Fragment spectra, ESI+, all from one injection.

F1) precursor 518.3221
(81.070,19)[C6H9+] (93.070,18)[C7H9+] (95.049,20)[C6H7O+]
(95.086,31)[C7H11+] (97.065,16)[C6H9O+] (104.107,100)[C5H14NO+]
(105.070,19)[C8H9+] (107.086,20)[C8H11+] (109.065,19)[C7H9O+]
(109.101,18)[C8H13+] (119.086,28)[C9H11+] (121.101,18)[C9H13+]
(133.101,15)[C10H13+] (135.081,15)[C9H11O+] (145.101,15)[C11H13+]
(149.096,16)[C10H13O+] (159.117,19)[C12H15+] (163.112,15)[C11H15O+]
(233.154,17)[C15H21O2+] (459.249,56)[C21H41NaO7P+] (465.303,28)
(518.318,21)[precursor]
Annotation: Ion C24H50NNaO7P+, likely [M+Na]+ of C24H50NO7P; structure open. Class: Glycerophospholipids. Retention time: 603 s.

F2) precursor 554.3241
(81.034,3) (81.070,3) (86.097,22)[C5H12N+]
(93.070,3) (95.049,3) (95.086,4)[C7H11+]
(104.107,85)[C5H14NO+] (105.070,3) (107.086,4)
(109.029,5)[C6H5O2+] (109.065,3) (109.101,3)
(119.085,3) (121.101,3) (125.000,9)[C2H6O4P+]
(127.039,4) (135.081,3) (145.101,2)
(184.074,100)[C5H15NO4P+] (229.071,3) (536.313,7)[C29H47NO6P+]
(554.327,14)[precursor]
Annotation: Level 3: LPC 21:6 | C29H48NO7P | [M+H]+. The chain is known only by its carbons and double bonds. Retention time: 583 s.

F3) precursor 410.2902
(81.070,30)[C6H9+] (91.054,26)[C7H7+] (93.070,25)[C7H9+]
(95.086,22)[C7H11+] (105.070,23)[C8H9+] (117.070,29)[C9H9+]
(119.086,28)[C9H11+] (129.070,24)[C10H9+] (131.086,40)[C10H11+]
(133.101,22)[C10H13+] (143.086,28)[C11H11+] (145.101,29)[C11H13+]
(157.101,22)[C12H13+] (159.117,22)[C12H15+] (169.101,29)[C13H13+]
(171.117,24)[C13H15+] (182.058,100)[C9H10O4+•] (183.117,27)[C14H15+]
(185.133,24)[C14H17+] (209.133,22)[C16H17+] (285.242,43)[C17H33O3+]
(392.256,34)[C23H36O5+•]
Annotation: Ion C23H40NO5+, likely [M+NH4]+ of C23H36O5; structure open. Retention time: 566 s.

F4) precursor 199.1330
(75.044,2) (79.054,8)[C6H7+] (81.070,8)[C6H9+]
(83.049,2) (91.054,2) (93.070,16)[C7H9+]
(95.086,4)[C7H11+] (97.065,3) (97.101,2)
(105.070,21)[C8H9+] (107.086,97)[C8H11+] (109.065,27)[C7H9O+]
(111.044,8)[C6H7O2+] (121.101,100)[C9H13+] (123.117,1)
(125.096,4)[C8H13O+] (131.086,12)[C10H11+] (139.112,10)[C9H15O+]
(141.091,1) (149.096,100)[C10H13O+] (167.107,27)[C10H15O2+]
(181.122,28)[C11H17O2+]
Annotation: Ion C11H19O3+, likely [M+H]+ of C11H18O3; structure open. Retention time: 464 s.

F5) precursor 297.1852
(93.070,2) (95.086,2) (105.070,2)
(107.086,2) (119.086,4) (121.101,2)
(131.086,4)[C10H11+] (133.101,2) (145.101,19)[C11H13+]
(149.096,2) (159.117,18)[C12H15+] (163.112,3)
(173.133,3) (191.107,13)[C12H15O2+] (201.164,21)[C15H21+]
(205.123,8)[C13H17O2+] (205.159,18)[C14H21O+] (219.175,16)
(237.128,11)[C17H17O+] (247.169,100)[C16H23O2+] (279.197,18)
(297.187,3)[precursor]
Annotation: Composition C20H25O2+; not identified further. Retention time: 543 s.

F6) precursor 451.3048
(81.070,48)[C6H9+] (83.049,32)[C5H7O+] (93.070,24)[C7H9+]
(95.086,47)[C7H11+] (97.065,30)[C6H9O+] (105.070,26)[C8H9+]
(107.086,47)[C8H11+] (109.065,26)[C7H9O+] (109.101,38)[C8H13+]
(119.086,33)[C9H11+] (121.101,30)[C9H13+] (123.081,29)[C8H11O+]
(125.060,24)[C7H9O2+] (131.086,21)[C10H11+] (133.101,25)[C10H13+]
(135.080,21)[C9H11O+] (137.096,25)[C9H13O+] (143.070,100)[C7H11O3+]
(145.101,36)[C11H13+] (147.116,25)[C11H15+] (157.101,27)[C12H13+]
(159.117,23)[C12H15+]
Annotation: Ion C26H43O6+, likely [M+H]+ of C26H42O6; structure open. Retention time: 621 s.

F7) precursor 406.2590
(95.086,32)[C7H11+] (96.044,38)[C5H6NO+] (97.101,25)[C7H13+]
(98.060,36)[C5H8NO+] (100.039,62)[C4H6NO2+] (105.070,22)[C8H9+]
(113.096,25)[C7H13O+] (114.055,22)[C5H8NO2+] (119.086,23)[C9H11+]
(126.055,36)[C6H8NO2+] (133.101,38)[C10H13+] (145.101,24)[C11H13+]
(154.086,100)[C8H12NO2+] (159.117,44)[C12H15+] (161.132,21)[C12H17+]
(328.227,80)[C21H30NO2+] (356.223,53)[C22H30NO3+] (360.254,31)[C22H34NO3+]
(371.186,24) (388.250,51) (389.196,28)
(406.261,82)[precursor]
Annotation: Composition C23H36NO5+; not identified further. Retention time: 497 s.

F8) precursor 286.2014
(95.086,7)[C7H11+] (107.086,4) (109.101,12)[C8H13+]
(121.101,4) (125.096,4) (135.081,11)[C9H11O+]
(135.117,4)[C10H15+] (137.096,9)[C9H13O+] (139.075,7)[C8H11O2+]
(149.133,11)[C11H17+] (151.149,6)[C11H19+] (167.143,5)[C11H19O+]
(175.148,5)[C13H19+] (191.143,8)[C13H19O+] (193.159,9)[C13H21O+]
(195.138,100)[C12H19O2+] (215.031,5) (219.138,4)[C14H19O2+]
(237.148,11)[C14H21O3+] (251.201,11) (255.159,4)[C14H23O4+]
(269.175,99)[C15H25O4+]
Annotation: Composition C15H28NO4+; not identified further. Retention time: 586 s.

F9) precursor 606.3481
(79.054,7)[C6H7+] (81.034,30)[C5H5O+] (81.070,35)[C6H9+]
(91.054,9)[C7H7+] (93.070,8)[C7H9+] (95.086,16)[C7H11+]
(97.028,8)[C5H5O2+] (97.065,8)[C6H9O+] (107.086,21)[C8H11+]
(109.028,50)[C6H5O2+] (109.101,14)[C8H13+] (119.086,17)[C9H11+]
(121.101,12)[C9H13+] (123.117,31)[C9H15+] (127.039,28)[C6H7O3+]
(133.101,27)[C10H13+] (147.117,12)[C11H15+] (161.133,10)[C12H17+]
(187.060,8)[C8H11O5+] (189.164,69)[C14H21+] (207.174,32)[C14H23O+]
(243.087,100)[C11H15O6+]
Annotation: Ion C29H52NO12+, likely [M+NH4]+ of C29H48O12; structure open. Retention time: 601 s.

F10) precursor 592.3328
(79.055,8)[C6H7+] (81.034,49)[C5H5O+] (81.070,38)[C6H9+]
(91.054,9)[C7H7+] (93.070,13)[C7H9+] (95.086,20)[C7H11+]
(97.065,13)[C6H9O+] (107.086,23)[C8H11+] (109.029,49)[C6H5O2+]
(109.101,19)[C8H13+] (119.086,24)[C9H11+] (121.101,13)[C9H13+]
(123.117,34)[C9H15+] (127.039,30)[C6H7O3+] (133.101,28)[C10H13+]
(147.117,12)[C11H15+] (161.133,12)[C12H17+] (184.074,26)[C9H12O4+•]
(187.060,11)[C8H11O5+] (189.164,72)[C14H21+] (207.175,32)[C14H23O+]
(229.071,100)[C10H13O6+]
Annotation: Ion C28H50NO12+, likely [M+NH4]+ of C28H46O12; structure open. Retention time: 593 s.

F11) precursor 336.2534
(81.070,22)[C6H9+] (95.086,16)[C7H11+] (107.086,21)[C8H11+]
(109.101,16)[C8H13+] (121.101,29)[C9H13+] (133.101,17)[C10H13+]
(135.117,17)[C10H15+] (162.055,24)[C9H8NO2+] (188.107,34)
(227.179,23)[C17H23+] (244.133,29) (273.185,33)[C18H25O2+]
(277.217,15)[C18H29O2+] (283.206,27)[C20H27O+] (287.164,18)
(301.180,39) (301.216,92)[C20H29O2+] (304.227,23)[C19H30NO2+]
(318.213,21) (319.190,49) (319.227,76)[C20H31O3+]
(336.254,100)[precursor]
Annotation: Composition C20H34NO3+; not identified further. Retention time: 577 s.

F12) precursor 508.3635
(81.070,4)[C6H9+] (93.070,4)[C7H9+] (95.049,4)[C6H7O+]
(95.086,4)[C7H11+] (97.065,3)[C6H9O+] (104.107,14)
(105.070,4)[C8H9+] (107.086,4)[C8H11+] (109.065,4)[C7H9O+]
(109.101,3)[C8H13+] (119.086,3)[C9H11+] (121.101,3)[C9H13+]
(133.101,3)[C10H13+] (135.081,3)[C9H11O+] (145.101,3)[C11H13+]
(173.096,3)[C12H13O+] (184.074,13) (236.149,3)[C10H22NO5+]
(276.973,4) (473.206,4) (476.220,3)
(508.370,100)
Annotation: Level 3: LDGTS 19:4 | C29H49NO6 | [M+H]+. The chain is known only by its carbons and double bonds. Retention time: 481 s.

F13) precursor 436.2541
(83.049,14)[C5H7O+] (95.086,5)[C7H11+] (97.065,9)[C6H9O+]
(99.044,6)[C5H7O2+] (101.060,17)[C5H9O2+] (111.044,100)[C6H7O2+]
(115.075,23)[C6H11O2+] (129.055,43)[C6H9O3+] (143.070,59)[C7H11O3+]
(147.065,8)[C6H11O4+] (155.107,6)[C9H15O2+] (161.081,48)[C7H13O4+]
(169.086,14)[C9H13O3+] (183.102,17)[C10H15O3+] (187.097,35)[C9H15O4+]
(201.112,31)[C10H17O4+] (215.128,79)[C11H19O4+] (241.142,5)
(259.154,13)[C13H23O5+] (387.206,11) (401.218,100)[C20H33O8+]
(419.208,9)
Annotation: Ion C20H38NO9+, likely [M+NH4]+ of C20H34O9; structure open. Retention time: 503 s.

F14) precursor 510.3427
(81.070,13)[C6H9+] (93.070,18)[C7H9+] (95.049,18)[C6H7O+]
(95.086,18)[C7H11+] (105.070,16)[C8H9+] (107.086,22)[C8H11+]
(109.065,19)[C7H9O+] (109.101,16)[C8H13+] (119.086,18)[C9H11+]
(121.065,14)[C8H9O+] (121.101,14)[C9H13+] (133.101,17)[C10H13+]
(135.081,15)[C9H11O+] (145.101,16)[C11H13+] (149.096,16)[C10H13O+]
(159.117,14)[C12H15+] (161.097,15)[C11H13O+] (171.117,14)[C13H15+]
(185.097,13)[C13H13O+] (492.333,100)[C28H46NO6+] (493.249,15)
(510.346,37)[precursor]
Annotation: Tentative composition C28H48NO7+. Retention time: 473 s.

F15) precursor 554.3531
(81.034,57)[C5H5O+] (81.070,12)[C6H9+] (83.086,4)[C6H11+]
(85.029,8)[C4H5O2+] (85.101,8)[C6H13+] (95.086,21)[C7H11+]
(97.029,13)[C5H5O2+] (97.101,7)[C7H13+] (99.044,11)[C5H7O2+]
(109.029,12)[C6H5O2+] (109.101,14)[C8H13+] (111.117,7)[C8H15+]
(123.117,8)[C9H15+] (127.039,23)[C6H7O3+] (137.133,5)[C10H17+]
(187.060,100)[C8H11O5+] (193.195,3) (211.206,37)[C14H27O+]
(315.254,3) (355.248,10) (397.259,50)
(415.270,6)
Annotation: Ion C26H52NO11+, likely [M+NH4]+ of C26H48O11; structure open. Class: Saccharolipids. Retention time: 609 s.

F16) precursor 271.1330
(81.070,9)[C6H9+] (83.049,6)[C5H7O+] (95.086,8)[C7H11+]
(107.086,6)[C8H11+] (109.101,6)[C8H13+] (119.086,8)[C9H11+]
(133.101,6)[C10H13+] (141.070,15)[C11H9+] (159.081,8)[C11H11O+]
(164.152,7) (171.044,7)[C11H7O2+] (171.117,6)[C13H15+]
(187.075,100)[C12H11O2+] (187.111,13)[C13H15O+] (195.081,48)[C14H11O+]
(211.148,7) (213.128,7)[C15H17O+] (239.069,13)
(253.123,7)[C17H17O2+] (253.159,6) (260.194,7)
(271.133,75)[precursor]
Annotation: Composition C17H19O3+; not identified further. Retention time: 567 s.

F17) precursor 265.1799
(95.086,10)[C7H11+] (107.086,9)[C8H11+] (131.086,10)[C10H11+]
(133.101,12)[C10H13+] (145.101,24)[C11H13+] (149.096,10)[C10H13O+]
(159.117,20)[C12H15+] (163.112,14)[C11H15O+] (173.096,11)
(178.099,9) (179.107,10) (187.112,15)[C13H15O+]
(189.128,17)[C13H17O+] (191.107,15)[C12H15O2+] (201.164,20)[C15H21+]
(205.122,13)[C13H17O2+] (211.148,17)[C16H19+] (219.174,48)[C15H23O+]
(229.159,49)[C16H21O+] (233.153,10) (247.169,100)[C16H23O2+]
(265.182,15)[precursor]
Annotation: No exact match. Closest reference: Damsin, C=C1C(=O)OC2C1CCC(C)C1CCC(=O)C12C ([M+H]+ 249.1485), shifted by +16.0313 (+CH4). (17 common, 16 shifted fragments) So [M+H]+ of C16H24O3. Treat the relationship as a lead only. Retention time: 556 s.

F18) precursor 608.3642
(79.054,4) (81.034,30)[C5H5O+] (81.070,5)[C6H9+]
(93.070,6)[C7H9+] (95.086,8)[C7H11+] (97.028,8)[C5H5O2+]
(97.065,9)[C6H9O+] (99.044,3) (107.086,7)[C8H11+]
(109.028,47)[C6H5O2+] (109.101,12)[C8H13+] (121.101,22)[C9H13+]
(123.117,3) (127.039,34)[C6H7O3+] (135.117,16)[C10H15+]
(149.133,4) (187.060,10)[C8H11O5+] (191.179,27)[C14H23+]
(201.076,5)[C9H13O5+] (209.190,18)[C14H25O+] (243.087,100)[C11H15O6+]
(409.259,4)
Annotation: Ion C29H54NO12+, likely [M+NH4]+ of C29H50O12; structure open. Retention time: 618 s.

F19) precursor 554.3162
(81.034,32)[C5H5O+] (81.070,21)[C6H9+] (85.101,9)[C6H13+]
(93.070,7)[C7H9+] (95.086,28)[C7H11+] (97.028,10)[C5H5O2+]
(107.086,8)[C8H11+] (109.029,100)[C6H5O2+] (109.101,8)[C8H13+]
(119.086,7)[C9H11+] (121.101,7)[C9H13+] (127.039,73)[C6H7O3+]
(133.101,7)[C10H13+] (135.080,7)[C9H11O+] (155.143,33)[C10H19O+]
(184.073,20)[C9H12O4+•] (209.154,9)[C13H21O2+] (229.071,8)[C10H13O6+]
(243.087,76)[C11H15O6+] (341.198,10) (355.212,24)
(415.235,9)
Annotation: Ion C25H48NO12+, likely [M+NH4]+ of C25H44O12; structure open. Class: Saccharolipids. Retention time: 575 s.

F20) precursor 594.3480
(79.054,4)[C6H7+] (81.034,42)[C5H5O+] (81.070,6)[C6H9+]
(93.070,7)[C7H9+] (95.086,8)[C7H11+] (97.029,8)[C5H5O2+]
(97.065,9)[C6H9O+] (99.044,4) (107.086,8)[C8H11+]
(109.029,42)[C6H5O2+] (109.101,11)[C8H13+] (121.101,21)[C9H13+]
(127.039,33)[C6H7O3+] (135.117,14)[C10H15+] (149.133,4)
(169.050,4) (187.060,12)[C8H11O5+] (191.180,25)[C14H23+]
(209.190,20)[C14H25O+] (211.148,5)[C16H19+] (229.071,100)[C10H13O6+]
(395.243,5)
Annotation: Ion C28H52NO12+, likely [M+NH4]+ of C28H48O12; structure open. Retention time: 609 s.

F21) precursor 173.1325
(79.054,3)[C6H7+] (81.070,2)[C6H9+] (91.054,7)[C7H7+]
(93.070,3)[C7H9+] (95.049,1) (95.085,2)
(100.112,12) (105.070,6)[C8H9+] (107.086,1)
(117.070,7)[C9H9+] (119.086,3)[C9H11+] (127.075,1)
(128.143,8) (129.070,2) (131.086,54)[C10H11+]
(143.086,2) (145.065,2) (145.101,14)[C11H13+]
(155.085,1) (158.109,2) (171.117,1)
(173.133,100)[precursor]
Annotation: Composition C13H17+; not identified further. Retention time: 537 s.
Possible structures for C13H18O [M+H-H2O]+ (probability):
- 10-tetracyclo[6.4.0.04,12.05,9]dodec-10-enylmethanol, OCC1=CC2C3CCC2C2CCC3C12 (0.05)
- 2,3,4,5,6,7,8,9-octahydro-1H-fluoren-9-ol, OC1C2=C(CCCC2)C2=C1CCCC2 (0.05)
- not listed (0.90)

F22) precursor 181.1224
(75.044,2) (79.054,13)[C6H7+] (81.070,1)[C6H9+]
(91.054,3)[C7H7+] (93.070,21)[C7H9+] (95.049,1)
(95.086,2) (105.070,22)[C8H9+] (107.086,100)[C8H11+]
(109.065,1) (121.065,7) (121.101,92)[C9H13+]
(123.080,2) (125.060,2)[C7H9O2+] (131.086,6)[C10H11+]
(135.117,4) (139.076,3)[C8H11O2+] (145.102,1)
(149.096,51)[C10H13O+] (163.112,5)[C11H15O+] (181.122,40)[precursor]
Annotation: Level 3: related to the [M+H-H2O]+ ion of Methyl jasmonate, CCC=CCC1C(=O)CCC1CC(=O)OC, with -C2H2 (-26.0157 Da). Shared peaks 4, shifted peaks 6. That gives C11H17O2+. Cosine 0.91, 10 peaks. Retention time: 463 s.

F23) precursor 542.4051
(81.070,70)[C6H9+] (87.044,46)[C4H7O2+] (95.086,33)[C7H11+]
(105.070,24)[C8H9+] (107.086,26)[C8H11+] (109.065,42)[C7H9O+]
(119.086,29)[C9H11+] (121.101,60)[C9H13+] (123.080,25)[C8H11O+]
(123.117,100)[C9H15+] (131.086,24)[C10H11+] (133.101,27)[C10H13+]
(145.101,38)[C11H13+] (147.117,44)[C11H15+] (151.075,23)[C9H11O2+]
(161.133,37)[C12H17+] (171.117,30)[C13H15+] (187.148,25)[C14H19+]
(295.227,27)[C18H31O3+] (439.321,48)[C29H43O3+] (457.331,54)[C29H45O4+]
(475.342,62)[C29H47O5+]
Annotation: Ion C30H56NO7+, likely [M+NH4]+ of C30H52O7; structure open. Retention time: 569 s.
Possible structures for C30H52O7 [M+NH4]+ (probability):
- Cubensic acid, CCC(C)CC(C=C(C)C(O)C(C)C=CC(O)C(C)C=CC(O)C(C)C=C(C)C(O)C(C)C(=O)O)CO (0.13)
- not listed (0.87)

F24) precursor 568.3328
(81.034,47)[C5H5O+] (81.070,6)[C6H9+] (83.086,6)[C6H11+]
(85.101,8)[C6H13+] (95.086,21)[C7H11+] (97.028,8)[C5H5O2+]
(99.044,4)[C5H7O2+] (104.107,4) (109.028,100)[C6H5O2+]
(109.101,18)[C8H13+] (123.117,3) (127.039,68)[C6H7O3+]
(139.039,5)[C7H7O3+] (141.055,3) (165.164,3)
(169.050,10)[C8H9O4+] (183.174,27)[C12H23O+] (184.073,10)[C9H12O4+•]
(187.060,3) (229.071,81)[C10H13O6+] (369.227,28)
(429.248,7)
Annotation: Ion C26H50NO12+, likely [M+NH4]+ of C26H46O12; structure open. Class: Saccharolipids. Retention time: 597 s.

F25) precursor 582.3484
(81.034,34)[C5H5O+] (81.070,8)[C6H9+] (83.086,7)[C6H11+]
(85.101,9)[C6H13+] (95.086,23)[C7H11+] (97.028,8)[C5H5O2+]
(97.101,4) (99.044,3) (109.028,100)[C6H5O2+]
(109.101,20)[C8H13+] (123.117,5)[C9H15+] (127.039,69)[C6H7O3+]
(153.055,4)[C8H9O3+] (165.164,3) (169.050,4)[C8H9O4+]
(183.065,6)[C9H11O4+] (183.174,27)[C12H23O+] (229.071,4)
(243.087,71)[C11H15O6+] (369.227,9) (383.243,16)
(443.264,6)
Annotation: Ion C27H52NO12+, likely [M+NH4]+ of C27H48O12; structure open. Class: Saccharolipids. Retention time: 606 s.

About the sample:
Source given for the study: Ocean Environmental Samples
Mass spectrometer: Q Exactive
Method: Q Exactive LC-MS
Title: 220420 PlumesBlooms EnvMetabOrbi
Repository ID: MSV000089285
